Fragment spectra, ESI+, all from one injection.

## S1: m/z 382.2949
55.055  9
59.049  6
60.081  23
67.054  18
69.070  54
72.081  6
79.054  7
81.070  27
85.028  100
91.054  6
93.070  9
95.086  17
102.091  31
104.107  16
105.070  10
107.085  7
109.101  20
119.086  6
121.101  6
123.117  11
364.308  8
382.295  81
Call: Ion formula C22H40NO4+; adduct and structure open. Retention time: 170 s.
Peaks:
  m/z 55.055 C4H7+
  m/z 59.049 C3H7O+
  m/z 60.081 C3H10N+
  m/z 67.054 C5H7+
  m/z 69.070 C5H9+
  m/z 72.081 C4H10N+
  m/z 79.054 C6H7+
  m/z 81.070 C6H9+
  m/z 85.028 C4H5O2+
  m/z 91.054 C7H7+
  m/z 93.070 C7H9+
  m/z 95.086 C7H11+
  m/z 102.091 C5H12NO+
  m/z 104.107 C5H14NO+
  m/z 105.070 C8H9+
  m/z 107.085 C8H11+
  m/z 109.101 C8H13+
  m/z 119.086 C9H11+
  m/z 121.101 C9H13+
  m/z 123.117 C9H15+
  m/z 382.295 C22H40NO4+ precursor

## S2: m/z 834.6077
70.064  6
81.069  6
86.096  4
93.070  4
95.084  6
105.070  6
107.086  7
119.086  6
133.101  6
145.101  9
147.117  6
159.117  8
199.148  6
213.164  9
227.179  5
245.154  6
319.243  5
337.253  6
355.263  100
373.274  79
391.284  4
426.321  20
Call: Ion formula C48H84NO10+; adduct and structure open. Retention time: 167 s.
Peaks:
  m/z 81.069 C6H9+
  m/z 93.070 C7H9+
  m/z 105.070 C8H9+
  m/z 107.086 C8H11+
  m/z 119.086 C9H11+
  m/z 133.101 C10H13+
  m/z 145.101 C11H13+
  m/z 147.117 C11H15+
  m/z 159.117 C12H15+
  m/z 199.148 C15H19+
  m/z 213.164 C16H21+
  m/z 227.179 C17H23+
  m/z 245.154 C16H21O2+
  m/z 319.243 C24H31+
  m/z 337.253 C24H33O+
  m/z 355.263 C24H35O2+
  m/z 373.274 C24H37O3+
  m/z 391.284 C24H39O4+
  m/z 426.321 C24H44NO5+

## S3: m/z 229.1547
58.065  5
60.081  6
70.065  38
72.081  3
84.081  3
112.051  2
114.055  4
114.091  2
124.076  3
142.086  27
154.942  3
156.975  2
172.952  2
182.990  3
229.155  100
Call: Ion formula C11H21N2O3+; adduct and structure open. Class: Carboxylic acids and derivatives. Retention time: 21 s.
Chance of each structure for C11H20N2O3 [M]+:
  Tmap, CC(C(=O)N1CCCC1C(=O)[O-])[N+](C)(C)C 0.30
  something else 0.70
Peaks:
  m/z 58.065 C3H8N+
  m/z 60.081 C3H10N+
  m/z 70.065 C4H8N+
  m/z 72.081 C4H10N+
  m/z 84.081 C5H10N+
  m/z 114.055 C5H8NO2+
  m/z 114.091 C6H12NO+
  m/z 124.076 C7H10NO+
  m/z 142.086 C7H12NO2+ (loss of C4H9NO)
  m/z 229.155 C11H21N2O3+ precursor

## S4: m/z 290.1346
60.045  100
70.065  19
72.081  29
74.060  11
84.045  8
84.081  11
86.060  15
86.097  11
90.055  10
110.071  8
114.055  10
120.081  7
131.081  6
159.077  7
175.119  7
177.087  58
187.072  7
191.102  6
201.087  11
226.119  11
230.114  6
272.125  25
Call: Ion C11H20N3O6+, likely [M+H]+ of C11H19N3O6; structure open. Retention time: 40 s.
Chance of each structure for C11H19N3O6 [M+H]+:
  CC(=O)NC(C)C(=O)NC(CO)C(=O)NC(C)C(=O)O (in silico) 0.22
  something else 0.78
Peaks:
  m/z 60.045 C2H6NO+
  m/z 70.065 C4H8N+
  m/z 72.081 C4H10N+
  m/z 74.060 C3H8NO+
  m/z 84.045 C4H6NO+
  m/z 84.081 C5H10N+
  m/z 86.060 C4H8NO+
  m/z 86.097 C5H12N+
  m/z 90.055 C3H8NO2+
  m/z 110.071 C5H8N3+
  m/z 114.055 C5H8NO2+
  m/z 120.081 C8H10N+
  m/z 131.081 C5H11N2O2+
  m/z 159.077 C6H11N2O3+
  m/z 177.087 C6H13N2O4+
  m/z 187.072 C7H11N2O4+
  m/z 191.102 C7H15N2O4+ (loss of C4H5NO2)
  m/z 201.087 C8H13N2O4+ (loss of C3H7NO2)
  m/z 226.119 C10H16N3O3+ (loss of CH2O2 + H2O)
  m/z 230.114 C9H16N3O4+ (loss of C2H4O2)
  m/z 272.125 C11H18N3O5+ (loss of H2O)

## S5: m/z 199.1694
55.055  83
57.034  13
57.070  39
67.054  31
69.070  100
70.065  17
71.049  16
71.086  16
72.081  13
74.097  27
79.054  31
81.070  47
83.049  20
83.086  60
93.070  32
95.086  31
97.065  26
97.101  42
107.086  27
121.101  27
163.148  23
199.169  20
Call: Putatively 12-Hydroxy lauric acid (C12H24O3, [M+H-H2O]+): O=C(O)CCCCCCCCCCCO In shorthand, FA 12:0;O. Could also be 3-hydroxylauric acid. Retention time: 6 s.
Peaks:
  m/z 55.055 C4H7+
  m/z 57.034 C3H5O+
  m/z 57.070 C4H9+
  m/z 67.054 C5H7+
  m/z 69.070 C5H9+
  m/z 71.049 C4H7O+
  m/z 71.086 C5H11+
  m/z 79.054 C6H7+
  m/z 81.070 C6H9+
  m/z 83.049 C5H7O+
  m/z 83.086 C6H11+
  m/z 93.070 C7H9+
  m/z 95.086 C7H11+
  m/z 97.065 C6H9O+
  m/z 97.101 C7H13+
  m/z 107.086 C8H11+ (loss of C4H12O2)
  m/z 121.101 C9H13+ (loss of C3H10O2)
  m/z 163.148 C12H19+ (loss of 2 H2O)
  m/z 199.169 C12H23O2+ precursor

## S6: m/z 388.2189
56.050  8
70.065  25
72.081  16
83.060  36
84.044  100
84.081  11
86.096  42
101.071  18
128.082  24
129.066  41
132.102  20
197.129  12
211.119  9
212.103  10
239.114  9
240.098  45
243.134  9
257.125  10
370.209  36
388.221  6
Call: Ion C16H30N5O6+, likely [M+H]+ of C16H29N5O6; structure open. Retention time: 101 s.
Chance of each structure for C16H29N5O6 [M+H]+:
  Gln-Gln-Leu, CC(C)CC(NC(=O)C(CCC(N)=O)NC(=O)C(N)CCC(N)=O)C(=O)O 0.43
  Gln-Gln-Ile, CCC(C)C(NC(=O)C(CCC(N)=O)NC(=O)C(N)CCC(N)=O)C(=O)O 0.10
  something else 0.47
Peaks:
  m/z 56.050 C3H6N+
  m/z 70.065 C4H8N+
  m/z 72.081 C4H10N+
  m/z 83.060 C4H7N2+
  m/z 84.044 C4H6NO+
  m/z 84.081 C5H10N+
  m/z 86.096 C5H12N+
  m/z 101.071 C4H9N2O+
  m/z 128.082 C5H10N3O+
  m/z 129.066 C5H9N2O2+
  m/z 132.102 C6H14NO2+
  m/z 197.129 C10H17N2O2+
  m/z 211.119 C9H15N4O2+
  m/z 212.103 C9H14N3O3+
  m/z 239.114 C10H15N4O3+
  m/z 240.098 C10H14N3O4+
  m/z 243.134 C11H19N2O4+
  m/z 257.125 C10H17N4O4+
  m/z 370.209 C16H28N5O5+ (loss of H2O)
  m/z 388.221 C16H30N5O6+ precursor

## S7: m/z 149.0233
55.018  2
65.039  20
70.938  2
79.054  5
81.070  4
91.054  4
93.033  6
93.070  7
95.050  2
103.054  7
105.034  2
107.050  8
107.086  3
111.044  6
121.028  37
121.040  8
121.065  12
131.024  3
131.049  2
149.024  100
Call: Ion formula C8H5O3+; adduct and structure open. Retention time: 102 s.
Peaks:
  m/z 65.039 C5H5+ (loss of C3O3)
  m/z 93.033 C6H5O+ (loss of C2O2)
  m/z 105.034 C7H5O+ (loss of CO2)
  m/z 121.028 C7H5O2+ (loss of CO)
  m/z 149.024 C8H5O3+ precursor

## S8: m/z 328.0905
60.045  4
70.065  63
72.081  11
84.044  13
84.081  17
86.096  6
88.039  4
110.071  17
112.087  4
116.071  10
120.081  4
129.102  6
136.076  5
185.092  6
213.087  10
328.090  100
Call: Ion C11H19KN3O6+, likely [M+K]+ of C11H19N3O6; structure open. This ion alone may not settle the call. Retention time: 38 s.
Peaks:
  m/z 60.045 C2H6NO+
  m/z 70.065 C4H8N+
  m/z 72.081 C4H10N+
  m/z 84.044 C4H6NO+
  m/z 84.081 C5H10N+
  m/z 86.096 C5H12N+
  m/z 88.039 C3H6NO2+
  m/z 110.071 C5H8N3+
  m/z 112.087 C5H10N3+
  m/z 116.071 C5H10NO2+
  m/z 120.081 C8H10N+
  m/z 129.102 C6H13N2O+
  m/z 136.076 C8H10NO+
  m/z 185.092 C8H13N2O3+
  m/z 213.087 C9H13N2O4+
  m/z 328.090 C11H19KN3O6+ precursor

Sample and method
MS platform: Q Exactive
Run type: pooled QC
Method: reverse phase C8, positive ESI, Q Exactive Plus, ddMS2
Study: Mice GIMap Large-Intestine Positive
